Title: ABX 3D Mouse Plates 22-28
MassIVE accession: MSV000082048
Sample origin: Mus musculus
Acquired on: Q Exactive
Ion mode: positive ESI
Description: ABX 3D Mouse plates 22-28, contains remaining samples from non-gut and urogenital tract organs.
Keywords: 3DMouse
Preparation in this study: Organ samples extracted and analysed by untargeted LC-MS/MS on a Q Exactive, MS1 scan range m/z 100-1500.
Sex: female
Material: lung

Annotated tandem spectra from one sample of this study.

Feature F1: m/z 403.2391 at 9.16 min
235.051 100 C12H12O3P+ (C12H24 lost)
347.177 83 C20H28O3P+ (C4H8 lost)
291.114 80 C16H20O3P+ (C8H16 lost)
57.070 34 C4H9+
95.049 6
129.952 4
343.952 4
120.041 4
63.929 3
Best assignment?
Ion C24H36O3P+, likely [M+H]+ of C24H35O3P; structure open. Likely class: Benzene and substituted derivatives.
Candidates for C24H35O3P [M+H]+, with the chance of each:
12% CC(C)(C)c1ccc(OP(O)Oc2ccc(C(C)(C)C)cc2C(C)(C)C)cc1
9% CC(C)(C)c1ccc(OP(O)Oc2ccccc2C(C)(C)C)c(C(C)(C)C)c1
4% CCCCOP(Oc1ccc(C(C)(C)C)cc1)Oc1ccc(C(C)(C)C)cc1 (in silico)
75% none of these

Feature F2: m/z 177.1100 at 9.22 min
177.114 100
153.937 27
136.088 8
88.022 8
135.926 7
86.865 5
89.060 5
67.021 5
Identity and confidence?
Unassigned.

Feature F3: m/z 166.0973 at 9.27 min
124.087 100 C6H10N3+ (C2H2O lost)
115.964 56
166.097 53 C8H12N3O+ precursor
125.082 21
116.972 19
148.087 17 C8H10N3+ (H2O lost)
142.966 15
133.974 13
83.060 12 C4H7N2+ (C4H5NO lost)
125.071 11 C6H9N2O+ (C2H3N lost)
Identity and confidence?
Ion C8H12N3O+, likely [M+H]+ of C8H11N3O; structure open.
